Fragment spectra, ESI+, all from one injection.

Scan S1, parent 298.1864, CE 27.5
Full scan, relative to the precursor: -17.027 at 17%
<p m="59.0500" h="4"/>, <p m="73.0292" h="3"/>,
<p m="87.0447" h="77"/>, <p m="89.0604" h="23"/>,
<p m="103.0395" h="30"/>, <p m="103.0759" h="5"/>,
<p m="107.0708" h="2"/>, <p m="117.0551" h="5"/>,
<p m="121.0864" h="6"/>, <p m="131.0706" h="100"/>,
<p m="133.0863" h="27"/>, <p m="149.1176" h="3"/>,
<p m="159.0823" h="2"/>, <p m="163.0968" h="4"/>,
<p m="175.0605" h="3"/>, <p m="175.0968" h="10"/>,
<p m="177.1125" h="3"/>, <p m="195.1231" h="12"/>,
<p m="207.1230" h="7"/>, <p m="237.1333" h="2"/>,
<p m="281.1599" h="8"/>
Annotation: C12H28NO7+; most likely C12H24O7 as [M+NH4]+. No structure assigned. Eluted at 48 s.
Peaks: 87.0447 C4H7O2+ | 89.0604 C4H9O2+ | 103.0395 C4H7O3+ loss of C8H21NO4 | 103.0759 C5H11O2+ loss of C7H17NO5 | 117.0551 C5H9O3+ loss of C7H19NO4 | 121.0864 C5H13O3+ loss of C7H15NO4 | 131.0706 C6H11O3+ loss of C6H17NO4 | 133.0863 C6H13O3+ loss of C6H15NO4 | 195.1231 C8H19O5+ loss of C4H9NO2 | 207.1230 C9H19O5+ loss of C3H9NO2 | 281.1599 C12H25O7+ loss of NH3
Structure candidates for C12H24O7 [M+NH4]+, most likely first: CCOC(=O)COCCOCCOCCOCCO (0.30) | other (0.70)

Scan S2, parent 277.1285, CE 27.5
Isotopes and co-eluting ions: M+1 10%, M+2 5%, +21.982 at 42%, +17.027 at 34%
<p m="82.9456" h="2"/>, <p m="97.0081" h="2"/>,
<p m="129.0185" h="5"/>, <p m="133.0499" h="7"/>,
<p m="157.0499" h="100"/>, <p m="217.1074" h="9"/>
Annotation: [M+H]+, C12H20O7, CCOC(=O)CC(O)(CC(=O)OCC)C(=O)OCC, Triethyl citrate [level 2]. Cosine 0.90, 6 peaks. Eluted at 56 s.
Peaks: 129.0185 C5H5O4+ loss of C7H16O3 | 133.0499 C5H9O4+ loss of C7H12O3 | 157.0499 C7H9O4+ loss of C5H12O3

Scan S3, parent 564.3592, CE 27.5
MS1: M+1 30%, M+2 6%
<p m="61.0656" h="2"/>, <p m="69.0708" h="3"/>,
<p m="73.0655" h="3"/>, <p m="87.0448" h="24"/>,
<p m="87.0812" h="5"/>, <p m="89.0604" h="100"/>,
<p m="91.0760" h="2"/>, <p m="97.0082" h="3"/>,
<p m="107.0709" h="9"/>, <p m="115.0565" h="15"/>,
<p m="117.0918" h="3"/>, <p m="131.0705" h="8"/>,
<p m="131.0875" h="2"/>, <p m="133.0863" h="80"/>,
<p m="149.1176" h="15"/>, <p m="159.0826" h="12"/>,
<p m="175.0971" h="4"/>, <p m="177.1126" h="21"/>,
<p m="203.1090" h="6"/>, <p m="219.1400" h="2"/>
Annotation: C24H50O13, [M+NH4]+: dodecaethylene glycol or an isomer (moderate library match). OCCOCCOCCOCCOCCOCCOCCOCCOCCOCCOCCOCCO. Class: Organic oxygen compounds > Organooxygen compounds. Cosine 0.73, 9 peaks. Eluted at 47 s.
Peaks: 73.0655 C4H9O+ | 87.0448 C4H7O2+ | 89.0604 C4H9O2+ | 91.0760 C4H11O2+ | 117.0918 C6H13O2+ | 131.0705 C6H11O3+ | 133.0863 C6H13O3+ | 175.0971 C8H15O4+ | 177.1126 C8H17O4+

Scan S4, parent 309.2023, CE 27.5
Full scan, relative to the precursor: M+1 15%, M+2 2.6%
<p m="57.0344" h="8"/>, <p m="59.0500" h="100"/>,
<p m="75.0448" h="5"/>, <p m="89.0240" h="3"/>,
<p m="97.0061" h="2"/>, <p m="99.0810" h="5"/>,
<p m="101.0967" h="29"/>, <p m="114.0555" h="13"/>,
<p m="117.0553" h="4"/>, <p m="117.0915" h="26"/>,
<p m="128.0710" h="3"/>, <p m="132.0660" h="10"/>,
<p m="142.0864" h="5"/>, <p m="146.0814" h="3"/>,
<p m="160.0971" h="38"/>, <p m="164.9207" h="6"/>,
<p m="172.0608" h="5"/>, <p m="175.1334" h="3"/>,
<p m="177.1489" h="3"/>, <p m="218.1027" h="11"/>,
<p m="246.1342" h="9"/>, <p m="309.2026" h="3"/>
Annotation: Composition C13H29N2O6+; not identified further. Another ion of the same compound would help confirm this. Eluted at 52 s.
Peaks: 57.0344 C3H5O+ | 59.0500 C3H7O+ | 75.0448 C3H7O2+ | 99.0810 C6H11O+ | 101.0967 C6H13O+ | 114.0555 C5H8NO2+ loss of C8H21NO4 | 117.0553 C5H9O3+ loss of C8H20N2O3 | 117.0915 C6H13O2+ loss of C7H16N2O4 | 132.0660 C5H10NO3+ loss of C8H19NO3 | 142.0864 C7H12NO2+ loss of C6H17NO4 | 160.0971 C7H14NO3+ loss of C6H15NO3 | 246.1342 C11H20NO5+ loss of C2H9NO | 309.2026 C13H29N2O6+ (precursor)

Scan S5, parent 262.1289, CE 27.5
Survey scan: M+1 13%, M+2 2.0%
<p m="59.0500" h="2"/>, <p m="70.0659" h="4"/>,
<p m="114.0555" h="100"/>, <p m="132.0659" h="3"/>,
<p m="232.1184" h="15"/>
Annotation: Composition C11H20NO6+; not identified further. Eluted at 58 s.
Peaks: 114.0555 C5H8NO2+ loss of C6H12O4 | 232.1184 C10H18NO5+ loss of CH2O

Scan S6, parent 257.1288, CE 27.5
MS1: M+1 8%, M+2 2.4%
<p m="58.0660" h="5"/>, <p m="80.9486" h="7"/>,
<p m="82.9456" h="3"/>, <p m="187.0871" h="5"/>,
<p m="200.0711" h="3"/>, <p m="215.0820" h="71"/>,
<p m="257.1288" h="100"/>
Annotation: Composition C15H17N2O2+; not identified further. Eluted at 60 s.
Peaks: 58.0660 C3H8N+ loss of C12H9NO2 | 187.0871 C11H11N2O+ loss of C4H6O | 200.0711 C12H10NO2+ loss of C3H7N | 215.0820 C12H11N2O2+ loss of C3H6 | 257.1288 C15H17N2O2+ (precursor)

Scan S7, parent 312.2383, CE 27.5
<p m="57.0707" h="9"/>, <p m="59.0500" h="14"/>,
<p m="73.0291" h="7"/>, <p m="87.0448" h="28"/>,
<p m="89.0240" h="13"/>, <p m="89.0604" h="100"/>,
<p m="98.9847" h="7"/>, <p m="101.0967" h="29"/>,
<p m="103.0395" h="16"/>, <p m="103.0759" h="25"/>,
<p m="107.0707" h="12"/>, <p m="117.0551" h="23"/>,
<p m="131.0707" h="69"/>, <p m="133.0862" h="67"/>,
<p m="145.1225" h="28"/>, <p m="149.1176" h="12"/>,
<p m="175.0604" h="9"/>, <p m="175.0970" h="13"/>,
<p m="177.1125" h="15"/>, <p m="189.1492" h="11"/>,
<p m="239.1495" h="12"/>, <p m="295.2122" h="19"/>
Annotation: C14H34NO6+; most likely C14H30O6 as [M+NH4]+. No structure assigned. Eluted at 54 s.
Peaks: 57.0707 C4H9+ | 59.0500 C3H7O+ | 73.0291 C3H5O2+ | 87.0448 C4H7O2+ | 89.0240 C3H5O3+ | 89.0604 C4H9O2+ | 101.0967 C6H13O+ | 103.0395 C4H7O3+ | 103.0759 C5H11O2+ | 107.0707 C4H11O3+ | 117.0551 C5H9O3+ loss of C9H25NO3 | 131.0707 C6H11O3+ loss of C8H23NO3 | 133.0862 C6H13O3+ loss of C8H21NO3 | 145.1225 C8H17O2+ loss of C6H17NO4 | 149.1176 C7H17O3+ loss of C7H17NO3 | 239.1495 C10H23O6+ loss of C4H11N | 295.2122 C14H31O6+ loss of NH3
Structure candidates for C14H30O6 [M+NH4]+, most likely first: 2-[2-[2-[2-(2-butoxyethoxy)ethoxy]ethoxy]ethoxy]ethanol, CCCCOCCOCCOCCOCCOCCO (0.44) | other (0.56)

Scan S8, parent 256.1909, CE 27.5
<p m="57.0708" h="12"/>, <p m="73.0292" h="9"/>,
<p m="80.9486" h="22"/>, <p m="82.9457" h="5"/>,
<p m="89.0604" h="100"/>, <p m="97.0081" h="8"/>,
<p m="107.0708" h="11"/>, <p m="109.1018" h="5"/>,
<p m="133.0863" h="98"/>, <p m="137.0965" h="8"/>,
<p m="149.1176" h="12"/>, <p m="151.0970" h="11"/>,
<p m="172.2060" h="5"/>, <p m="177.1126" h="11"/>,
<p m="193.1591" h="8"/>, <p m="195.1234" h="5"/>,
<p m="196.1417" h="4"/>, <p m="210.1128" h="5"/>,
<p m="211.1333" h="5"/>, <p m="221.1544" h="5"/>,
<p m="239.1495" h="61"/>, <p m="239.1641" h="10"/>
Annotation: Composition C14H26NO3+; not identified further. Eluted at 64 s.
Peaks: 57.0708 C4H9+ loss of C10H17NO3 | 73.0292 C3H5O2+ loss of C11H21NO | 107.0708 C4H11O3+ loss of C10H15N | 109.1018 C8H13+ loss of C6H13NO3 | 137.0965 C9H13O+ loss of C5H13NO2 | 149.1176 C7H17O3+ loss of C7H9N | 172.2060 C11H26N+ loss of C3O3 | 193.1591 C13H21O+ loss of CH5NO2 | 211.1333 C12H19O3+ loss of C2H7N | 221.1544 C14H21O2+ loss of H2O + NH3

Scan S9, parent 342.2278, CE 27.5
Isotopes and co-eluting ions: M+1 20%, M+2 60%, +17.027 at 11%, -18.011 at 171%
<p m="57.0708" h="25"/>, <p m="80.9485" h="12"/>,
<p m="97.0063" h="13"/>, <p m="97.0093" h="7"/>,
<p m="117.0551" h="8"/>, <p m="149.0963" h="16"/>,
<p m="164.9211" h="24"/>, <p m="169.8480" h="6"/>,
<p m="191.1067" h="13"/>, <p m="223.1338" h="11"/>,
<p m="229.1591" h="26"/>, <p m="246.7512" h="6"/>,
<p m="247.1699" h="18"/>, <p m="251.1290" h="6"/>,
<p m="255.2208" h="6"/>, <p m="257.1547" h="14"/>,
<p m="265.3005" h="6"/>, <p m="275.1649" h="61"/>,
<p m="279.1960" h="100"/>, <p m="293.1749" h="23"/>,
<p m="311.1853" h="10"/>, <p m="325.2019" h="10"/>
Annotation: C18H32NO5+; most likely C18H28O5 as [M+NH4]+. No structure assigned. Eluted at 71 s.
Peaks: 57.0708 C4H9+ | 117.0551 C5H9O3+ | 149.0963 C10H13O+ loss of C8H19NO4 | 223.1338 C13H19O3+ loss of C5H13NO2 | 229.1591 C16H21O+ loss of C2H11NO4 | 247.1699 C16H23O2+ loss of C2H9NO3 | 257.1547 C17H21O2+ loss of CH11NO3 | 275.1649 C17H23O3+ loss of CH9NO2 | 279.1960 C17H27O3+ loss of CH5NO2 | 293.1749 C17H25O4+ loss of CH7NO | 325.2019 C18H29O5+ loss of NH3

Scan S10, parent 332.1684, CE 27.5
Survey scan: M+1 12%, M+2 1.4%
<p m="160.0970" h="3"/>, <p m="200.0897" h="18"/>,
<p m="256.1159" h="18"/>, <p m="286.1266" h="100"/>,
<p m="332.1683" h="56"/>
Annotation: Composition C13H27NNaO7+; not identified further. Another ion of the same compound would help confirm this. Eluted at 50 s.
Peaks: 200.0897 C7H15NNaO4+ loss of C6H12O3 | 256.1159 C10H19NNaO5+ loss of C3H8O2 | 286.1266 C11H21NNaO6+ loss of C2H6O | 332.1683 C13H27NNaO7+ (precursor)

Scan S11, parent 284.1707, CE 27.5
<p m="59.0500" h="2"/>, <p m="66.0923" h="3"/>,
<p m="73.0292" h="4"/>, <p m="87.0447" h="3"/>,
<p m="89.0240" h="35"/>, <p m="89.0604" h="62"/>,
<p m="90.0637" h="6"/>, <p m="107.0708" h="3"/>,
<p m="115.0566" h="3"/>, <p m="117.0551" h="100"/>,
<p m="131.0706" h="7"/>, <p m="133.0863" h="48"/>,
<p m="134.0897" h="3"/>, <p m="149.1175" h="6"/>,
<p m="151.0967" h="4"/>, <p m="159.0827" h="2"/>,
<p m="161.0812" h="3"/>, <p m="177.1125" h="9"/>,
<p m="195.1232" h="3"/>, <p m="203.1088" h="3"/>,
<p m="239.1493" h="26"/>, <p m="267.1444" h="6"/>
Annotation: C11H26NO7+; most likely C11H22O7 as [M+NH4]+. No structure assigned. Eluted at 48 s.
Peaks: 89.0240 C3H5O3+ loss of C8H21NO4 | 89.0604 C4H9O2+ loss of C7H17NO5 | 117.0551 C5H9O3+ loss of C6H17NO4 | 131.0706 C6H11O3+ loss of C5H15NO4 | 133.0863 C6H13O3+ loss of C5H13NO4 | 149.1175 C7H17O3+ loss of C4H9NO4 | 177.1125 C8H17O4+ loss of C3H9NO3 | 239.1493 C10H23O6+ loss of CH3NO | 267.1444 C11H23O7+ loss of NH3
Structure candidates for C11H22O7 [M+NH4]+, most likely first: O=COCCOCCOCCOCCOCCO (in silico) (0.13) | COC(=O)COCCOCCOCCOCCO (0.06) | other (0.81)

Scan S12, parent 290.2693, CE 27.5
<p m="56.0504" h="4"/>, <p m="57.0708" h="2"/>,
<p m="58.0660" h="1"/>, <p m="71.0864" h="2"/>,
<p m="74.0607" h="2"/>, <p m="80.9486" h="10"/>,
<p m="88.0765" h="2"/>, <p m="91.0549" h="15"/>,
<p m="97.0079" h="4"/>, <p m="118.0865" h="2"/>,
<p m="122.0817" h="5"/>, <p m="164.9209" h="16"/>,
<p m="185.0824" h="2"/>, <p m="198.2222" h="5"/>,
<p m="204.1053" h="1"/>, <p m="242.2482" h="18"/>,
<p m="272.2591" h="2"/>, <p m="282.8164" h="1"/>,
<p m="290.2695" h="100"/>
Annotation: Composition C16H36NO3+; not identified further. Likely class: Organonitrogen compounds. Eluted at 63 s.
Peaks: 56.0504 C3H6N+ | 57.0708 C4H9+ | 58.0660 C3H8N+ | 71.0864 C5H11+ | 74.0607 C3H8NO+ | 88.0765 C4H10NO+ | 91.0549 C7H7+ loss of C9H29NO3 | 118.0865 C5H12NO2+ loss of C11H24O | 122.0817 C4H12NO3+ loss of C12H24 | 198.2222 C13H28N+ loss of C3H8O3 | 242.2482 C15H32NO+ loss of CH4O2 | 272.2591 C16H34NO2+ loss of H2O | 290.2695 C16H36NO3+ (precursor)
Structure candidates for C16H36NO3 [M]+, most likely first: dodecyl-hydroxy-bis(2-hydroxyethyl)azanium, CCCCCCCCCCCC[N+](O)(CCO)CCO (0.30) | CCCCCCCCCCCC[N+](CO)(CO)CCO (in silico) (0.08) | other (0.62)

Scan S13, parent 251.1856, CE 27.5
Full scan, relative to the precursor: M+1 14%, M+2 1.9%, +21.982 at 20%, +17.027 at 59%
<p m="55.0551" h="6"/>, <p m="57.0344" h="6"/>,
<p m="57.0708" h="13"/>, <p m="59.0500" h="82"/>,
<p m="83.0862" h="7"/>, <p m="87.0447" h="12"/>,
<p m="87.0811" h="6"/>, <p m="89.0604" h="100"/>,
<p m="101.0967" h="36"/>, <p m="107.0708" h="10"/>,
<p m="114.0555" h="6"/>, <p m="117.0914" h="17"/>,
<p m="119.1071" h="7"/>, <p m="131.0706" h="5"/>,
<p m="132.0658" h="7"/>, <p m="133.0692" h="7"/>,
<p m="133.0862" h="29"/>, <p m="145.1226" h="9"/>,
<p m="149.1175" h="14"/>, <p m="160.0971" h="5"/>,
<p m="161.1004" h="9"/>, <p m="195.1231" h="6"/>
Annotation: C12H27O5+; most likely C12H26O5 as [M+H]+. No structure assigned. Likely class: Organooxygen compounds. Eluted at 52 s.
Peaks: 55.0551 C4H7+ loss of C8H20O5 | 57.0344 C3H5O+ loss of C9H22O4 | 57.0708 C4H9+ loss of C8H18O5 | 59.0500 C3H7O+ loss of C9H20O4 | 83.0862 C6H11+ loss of C6H16O5 | 87.0447 C4H7O2+ loss of C8H20O3 | 87.0811 C5H11O+ loss of C7H16O4 | 89.0604 C4H9O2+ loss of C8H18O3 | 101.0967 C6H13O+ loss of C6H14O4 | 107.0708 C4H11O3+ loss of C8H16O2 | 117.0914 C6H13O2+ loss of C6H14O3 | 119.1071 C6H15O2+ loss of C6H12O3 | 131.0706 C6H11O3+ loss of C6H16O2 | 133.0862 C6H13O3+ loss of C6H14O2 | 145.1226 C8H17O2+ loss of C4H10O3 | 149.1175 C7H17O3+ loss of C5H10O2 | 195.1231 C8H19O5+ loss of C4H8
Structure candidates for C12H26O5 [M+H]+, most likely first: Tetraethyleneglycol monobutyl ether, CCCCOCCOCCOCCOCCO (0.24) | other (0.76)

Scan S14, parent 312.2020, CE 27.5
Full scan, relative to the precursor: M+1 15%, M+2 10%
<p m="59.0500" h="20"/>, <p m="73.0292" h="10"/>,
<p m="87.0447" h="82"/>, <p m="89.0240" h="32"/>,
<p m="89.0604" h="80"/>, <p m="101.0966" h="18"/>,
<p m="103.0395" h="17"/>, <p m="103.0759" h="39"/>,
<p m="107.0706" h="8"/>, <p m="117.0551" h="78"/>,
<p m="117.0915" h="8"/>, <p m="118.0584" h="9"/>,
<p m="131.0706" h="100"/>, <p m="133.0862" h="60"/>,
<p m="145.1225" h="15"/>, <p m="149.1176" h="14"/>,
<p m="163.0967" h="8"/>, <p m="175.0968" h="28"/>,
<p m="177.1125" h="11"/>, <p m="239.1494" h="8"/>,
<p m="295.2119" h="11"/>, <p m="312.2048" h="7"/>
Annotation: C13H30NO7+; most likely C13H26O7 as [M+NH4]+. No structure assigned. Eluted at 51 s.
Peaks: 59.0500 C3H7O+ | 73.0292 C3H5O2+ | 87.0447 C4H7O2+ | 89.0240 C3H5O3+ | 89.0604 C4H9O2+ | 101.0966 C6H13O+ | 103.0395 C4H7O3+ | 103.0759 C5H11O2+ | 107.0706 C4H11O3+ | 117.0551 C5H9O3+ loss of C8H21NO4 | 117.0915 C6H13O2+ loss of C7H17NO5 | 131.0706 C6H11O3+ loss of C7H19NO4 | 133.0862 C6H13O3+ loss of C7H17NO4 | 145.1225 C8H17O2+ loss of C5H13NO5 | 149.1176 C7H17O3+ loss of C6H13NO4 | 163.0967 C7H15O4+ loss of C6H15NO3 | 177.1125 C8H17O4+ loss of C5H13NO3 | 239.1494 C10H23O6+ loss of C3H7NO | 312.2048 C13H30NO7+ (precursor)

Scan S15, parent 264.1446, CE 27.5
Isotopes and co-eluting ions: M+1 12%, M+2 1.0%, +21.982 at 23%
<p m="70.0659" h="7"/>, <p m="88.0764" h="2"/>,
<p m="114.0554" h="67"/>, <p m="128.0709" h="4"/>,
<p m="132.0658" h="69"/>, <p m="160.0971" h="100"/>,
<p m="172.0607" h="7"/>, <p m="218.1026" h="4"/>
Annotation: Tentative composition C11H22NO6+. Eluted at 49 s.
Peaks: 70.0659 C4H8N+ loss of C7H14O6 | 114.0554 C5H8NO2+ loss of C6H14O4 | 128.0709 C6H10NO2+ loss of C5H12O4 | 132.0658 C5H10NO3+ loss of C6H12O3 | 160.0971 C7H14NO3+ loss of C4H8O3 | 218.1026 C9H16NO5+ loss of C2H6O

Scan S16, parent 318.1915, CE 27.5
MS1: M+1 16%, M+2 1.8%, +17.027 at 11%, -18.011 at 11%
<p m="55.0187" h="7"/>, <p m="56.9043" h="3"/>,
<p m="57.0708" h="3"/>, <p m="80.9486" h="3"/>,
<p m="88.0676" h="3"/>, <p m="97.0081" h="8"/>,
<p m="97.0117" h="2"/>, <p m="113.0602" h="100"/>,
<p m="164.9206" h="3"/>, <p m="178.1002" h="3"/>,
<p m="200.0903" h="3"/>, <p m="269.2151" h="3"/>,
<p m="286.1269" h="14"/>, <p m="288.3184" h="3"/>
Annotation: Composition C15H28NO6+; not identified further. Another ion of the same compound would help confirm this. Eluted at 66 s.
Peaks: 55.0187 C3H3O+ | 113.0602 C6H9O2+

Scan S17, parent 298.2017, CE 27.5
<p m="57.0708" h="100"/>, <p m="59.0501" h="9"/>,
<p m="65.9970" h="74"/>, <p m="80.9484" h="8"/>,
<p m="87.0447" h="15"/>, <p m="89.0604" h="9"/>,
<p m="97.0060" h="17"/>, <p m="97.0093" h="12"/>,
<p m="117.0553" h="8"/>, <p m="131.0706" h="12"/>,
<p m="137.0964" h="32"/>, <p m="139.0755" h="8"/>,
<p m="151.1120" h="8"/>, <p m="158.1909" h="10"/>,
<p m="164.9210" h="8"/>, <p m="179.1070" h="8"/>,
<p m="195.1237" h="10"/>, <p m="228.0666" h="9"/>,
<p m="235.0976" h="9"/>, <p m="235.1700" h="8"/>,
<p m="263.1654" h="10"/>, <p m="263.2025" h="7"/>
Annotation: Composition C16H28NO4+; not identified further. Eluted at 68 s.
Peaks: 57.0708 C4H9+ | 59.0501 C3H7O+ | 87.0447 C4H7O2+ | 117.0553 C5H9O3+ loss of C11H19NO | 131.0706 C6H11O3+ loss of C10H17NO | 137.0964 C9H13O+ loss of C7H15NO3 | 139.0755 C8H11O2+ loss of C8H17NO2 | 151.1120 C10H15O+ loss of C6H13NO3 | 158.1909 C10H24N+ loss of C6H4O4 | 179.1070 C11H15O2+ loss of C5H13NO2 | 235.1700 C15H23O2+ loss of CH5NO2 | 263.1654 C16H23O3+ loss of H2O + NH3

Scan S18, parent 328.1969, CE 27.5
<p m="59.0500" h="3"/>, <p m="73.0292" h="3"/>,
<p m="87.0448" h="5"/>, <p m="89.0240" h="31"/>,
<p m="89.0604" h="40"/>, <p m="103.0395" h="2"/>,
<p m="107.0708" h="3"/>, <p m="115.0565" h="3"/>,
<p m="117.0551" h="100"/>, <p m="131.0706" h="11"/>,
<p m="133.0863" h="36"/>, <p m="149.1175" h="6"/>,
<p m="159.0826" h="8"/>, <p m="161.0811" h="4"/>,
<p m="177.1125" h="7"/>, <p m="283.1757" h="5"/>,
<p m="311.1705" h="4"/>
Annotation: C13H30NO8+; most likely C13H26O8 as [M+NH4]+. No structure assigned. Likely class: Carboxylic acids and derivatives. Eluted at 48 s.
Peaks: 87.0448 C4H7O2+ | 89.0240 C3H5O3+ | 89.0604 C4H9O2+ | 117.0551 C5H9O3+ | 131.0706 C6H11O3+ loss of C7H19NO5 | 133.0863 C6H13O3+ loss of C7H17NO5 | 149.1175 C7H17O3+ loss of C6H13NO5 | 161.0811 C7H13O4+ loss of C6H17NO4 | 177.1125 C8H17O4+ loss of C5H13NO4 | 283.1757 C12H27O7+ loss of CH3NO | 311.1705 C13H27O8+ loss of NH3
Structure candidates for C13H26O8 [M+NH4]+, most likely first: O=COCCOCCOCCOCCOCCOCCO (0.33) | CCOC(=O)OCCOCCOCCOCCOCCO (in silico) (0.06) | COC(=O)COCCOCCOCCOCCOCCO (0.04) | other (0.57)

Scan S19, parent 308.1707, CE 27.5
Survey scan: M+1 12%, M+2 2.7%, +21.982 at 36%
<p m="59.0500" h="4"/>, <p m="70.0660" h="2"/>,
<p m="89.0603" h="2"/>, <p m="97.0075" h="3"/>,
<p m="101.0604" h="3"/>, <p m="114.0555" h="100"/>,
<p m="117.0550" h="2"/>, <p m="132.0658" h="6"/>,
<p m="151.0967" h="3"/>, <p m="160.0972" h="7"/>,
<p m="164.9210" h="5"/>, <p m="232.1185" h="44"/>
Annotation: Composition C13H26NO7+; not identified further. Eluted at 58 s.
Peaks: 114.0555 C5H8NO2+ loss of C8H18O5 | 132.0658 C5H10NO3+ loss of C8H16O4 | 160.0972 C7H14NO3+ loss of C6H12O4 | 232.1185 C10H18NO5+ loss of C3H8O2

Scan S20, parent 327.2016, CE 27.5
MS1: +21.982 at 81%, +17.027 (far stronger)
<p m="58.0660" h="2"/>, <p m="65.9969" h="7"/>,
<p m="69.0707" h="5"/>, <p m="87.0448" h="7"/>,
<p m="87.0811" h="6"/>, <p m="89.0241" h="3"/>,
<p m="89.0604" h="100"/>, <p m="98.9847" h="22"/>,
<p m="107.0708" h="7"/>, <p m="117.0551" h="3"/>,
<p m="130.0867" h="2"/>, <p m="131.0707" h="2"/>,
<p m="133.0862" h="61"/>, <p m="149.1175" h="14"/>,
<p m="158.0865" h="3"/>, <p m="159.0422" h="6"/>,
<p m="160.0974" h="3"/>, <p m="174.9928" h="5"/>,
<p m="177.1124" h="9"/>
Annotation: [M+H]+ of C14H30O8: heptaethylene glycol, OCCOCCOCCOCCOCCOCCOCCO. Eluted at 48 s.
Peaks: 69.0707 C5H9+ | 87.0448 C4H7O2+ | 87.0811 C5H11O+ | 89.0604 C4H9O2+ | 107.0708 C4H11O3+ | 133.0862 C6H13O3+ loss of C8H18O5 | 149.1175 C7H17O3+ loss of C7H14O5 | 177.1124 C8H17O4+ loss of C6H14O4
Structure candidates for C14H30O8 [M+H]+, most likely first: heptaethylene glycol, OCCOCCOCCOCCOCCOCCOCCO (0.92) | other (0.08)

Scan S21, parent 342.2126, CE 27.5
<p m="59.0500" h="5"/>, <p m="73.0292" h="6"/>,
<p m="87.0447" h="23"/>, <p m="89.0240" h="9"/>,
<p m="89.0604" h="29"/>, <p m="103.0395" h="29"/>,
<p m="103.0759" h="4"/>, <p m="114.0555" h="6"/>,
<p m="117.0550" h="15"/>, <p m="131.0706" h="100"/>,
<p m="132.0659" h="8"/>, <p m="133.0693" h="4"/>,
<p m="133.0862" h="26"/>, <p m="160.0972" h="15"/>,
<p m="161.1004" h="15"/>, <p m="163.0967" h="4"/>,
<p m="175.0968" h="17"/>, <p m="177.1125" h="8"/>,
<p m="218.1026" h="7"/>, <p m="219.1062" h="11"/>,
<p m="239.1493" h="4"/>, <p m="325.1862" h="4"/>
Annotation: C14H32NO8+; most likely C14H28O8 as [M+NH4]+. No structure assigned. Eluted at 49 s.
Peaks: 59.0500 C3H7O+ | 73.0292 C3H5O2+ | 87.0447 C4H7O2+ | 89.0240 C3H5O3+ | 89.0604 C4H9O2+ | 103.0395 C4H7O3+ | 103.0759 C5H11O2+ | 117.0550 C5H9O3+ | 131.0706 C6H11O3+ | 133.0862 C6H13O3+ | 160.0972 C7H14NO3+ loss of C7H18O5 | 163.0967 C7H15O4+ loss of C7H17NO4 | 175.0968 C8H15O4+ loss of C6H17NO4 | 177.1125 C8H17O4+ loss of C6H15NO4 | 239.1493 C10H23O6+ loss of C4H9NO2 | 325.1862 C14H29O8+ loss of NH3
Structure candidates for C14H28O8 [M+NH4]+, most likely first: CCOC(=O)COCCOCCOCCOCCOCCO (0.15) | COC(=O)CCOCCOCCOCCOCCOCCO (0.07) | other (0.78)

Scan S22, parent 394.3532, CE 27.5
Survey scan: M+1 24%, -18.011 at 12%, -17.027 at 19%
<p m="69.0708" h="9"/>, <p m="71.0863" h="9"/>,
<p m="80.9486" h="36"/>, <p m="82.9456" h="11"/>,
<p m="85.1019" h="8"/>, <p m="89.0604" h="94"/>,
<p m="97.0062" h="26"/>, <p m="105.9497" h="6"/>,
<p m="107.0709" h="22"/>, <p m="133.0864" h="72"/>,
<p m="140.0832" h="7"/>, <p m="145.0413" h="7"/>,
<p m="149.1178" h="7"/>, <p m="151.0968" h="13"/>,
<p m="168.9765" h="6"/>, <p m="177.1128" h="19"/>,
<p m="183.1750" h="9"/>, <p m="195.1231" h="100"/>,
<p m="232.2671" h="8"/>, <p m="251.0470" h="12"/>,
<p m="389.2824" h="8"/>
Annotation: C21H48NO5+; most likely C21H44O5 as [M+NH4]+. No structure assigned. Likely class: Organooxygen compounds. Eluted at 63 s.
Peaks: 69.0708 C5H9+ | 71.0863 C5H11+ | 85.1019 C6H13+ | 107.0709 C4H11O3+ | 149.1178 C7H17O3+ | 151.0968 C6H15O4+ | 183.1750 C12H23O+ | 195.1231 C8H19O5+ loss of C13H29N
Structure candidates for C21H44O5 [M+NH4]+, most likely first: 2-[2-[2-(2-tridecoxyethoxy)ethoxy]ethoxy]ethanol, CCCCCCCCCCCCCOCCOCCOCCOCCO (0.23) | CCCCCCCCCCCC(C)OCCOCCOCCOCCO (in silico) (0.04) | other (0.73)

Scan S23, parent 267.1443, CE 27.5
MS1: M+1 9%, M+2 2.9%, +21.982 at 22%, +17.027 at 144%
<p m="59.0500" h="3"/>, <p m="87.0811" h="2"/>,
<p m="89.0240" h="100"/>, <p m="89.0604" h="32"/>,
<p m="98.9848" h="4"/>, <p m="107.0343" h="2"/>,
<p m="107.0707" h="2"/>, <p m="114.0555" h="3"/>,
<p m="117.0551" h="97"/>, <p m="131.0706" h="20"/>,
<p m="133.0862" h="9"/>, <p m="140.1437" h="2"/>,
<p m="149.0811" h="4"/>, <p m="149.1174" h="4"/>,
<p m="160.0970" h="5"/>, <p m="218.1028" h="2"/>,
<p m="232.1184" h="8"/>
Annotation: C11H23O7+; most likely C11H22O7 as [M+H]+. No structure assigned. Likely class: Carboxylic acids and derivatives. Eluted at 50 s.
Peaks: 89.0240 C3H5O3+ loss of C8H18O4 | 89.0604 C4H9O2+ loss of C7H14O5 | 117.0551 C5H9O3+ loss of C6H14O4 | 131.0706 C6H11O3+ loss of C5H12O4 | 133.0862 C6H13O3+ loss of C5H10O4
Structure candidates for C11H22O7 [M+H]+, most likely first: CCOC(=O)OCCOCCOCCOCCO (in silico) (0.17) | CC(O)C(=O)OCCOCCOCCOCCO (in silico) (0.03) | other (0.80)

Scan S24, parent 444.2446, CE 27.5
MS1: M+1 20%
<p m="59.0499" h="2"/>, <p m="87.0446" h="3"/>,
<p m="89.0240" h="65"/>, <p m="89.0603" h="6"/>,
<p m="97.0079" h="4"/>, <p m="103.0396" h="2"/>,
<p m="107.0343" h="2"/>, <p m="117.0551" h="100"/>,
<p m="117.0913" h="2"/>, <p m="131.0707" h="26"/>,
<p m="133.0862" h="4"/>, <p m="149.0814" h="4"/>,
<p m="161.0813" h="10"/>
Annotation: C18H38NO11+; most likely C18H34O11 as [M+NH4]+. No structure assigned. Likely class: Carboxylic acids and derivatives. Eluted at 53 s.
Peaks: 89.0240 C3H5O3+ | 89.0603 C4H9O2+ | 117.0551 C5H9O3+ | 131.0707 C6H11O3+ | 133.0862 C6H13O3+ | 149.0814 C6H13O4+ | 161.0813 C7H13O4+

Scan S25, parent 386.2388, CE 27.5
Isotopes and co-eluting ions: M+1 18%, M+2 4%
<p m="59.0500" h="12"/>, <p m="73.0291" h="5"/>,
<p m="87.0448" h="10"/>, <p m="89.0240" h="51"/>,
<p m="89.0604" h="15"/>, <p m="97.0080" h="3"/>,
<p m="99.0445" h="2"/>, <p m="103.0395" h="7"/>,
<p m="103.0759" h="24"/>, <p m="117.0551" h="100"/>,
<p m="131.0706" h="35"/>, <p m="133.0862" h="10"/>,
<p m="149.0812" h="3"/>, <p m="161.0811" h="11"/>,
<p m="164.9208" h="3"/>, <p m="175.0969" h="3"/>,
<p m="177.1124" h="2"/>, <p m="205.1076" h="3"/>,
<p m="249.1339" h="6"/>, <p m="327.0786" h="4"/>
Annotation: C16H36NO9+; most likely C16H32O9 as [M+NH4]+. No structure assigned. Likely class: Carboxylic acids and derivatives. Eluted at 53 s.
Peaks: 59.0500 C3H7O+ | 73.0291 C3H5O2+ | 87.0448 C4H7O2+ | 89.0240 C3H5O3+ | 89.0604 C4H9O2+ | 103.0395 C4H7O3+ | 103.0759 C5H11O2+ | 117.0551 C5H9O3+ | 131.0706 C6H11O3+ | 133.0862 C6H13O3+ | 161.0811 C7H13O4+
Structure candidates for C16H32O9 [M+NH4]+, most likely first: CCOC(=O)COCCOCCOCCOCCOCCOCCO (0.07) | COCCOCCOCCOCCOCCOCCOCCC(=O)O (0.05) | CCOC(=O)OCCOCCOCCOCCOCCOCCOC (0.03) | other (0.85)

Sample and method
Organism: Homo sapiens
Mass spectrometer: Thermo Q Exactive Orbitrap
Preparation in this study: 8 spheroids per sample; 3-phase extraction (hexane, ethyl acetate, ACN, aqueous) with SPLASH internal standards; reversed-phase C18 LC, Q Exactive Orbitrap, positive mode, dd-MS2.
This injection: extract: hexane phase; material: Adipocyte spheroids; time: day 19; strain: TERT-hWA; method: hexane phase; reversed phase C18; positive mode; treatment: adipogenic differentiation cocktail
Study: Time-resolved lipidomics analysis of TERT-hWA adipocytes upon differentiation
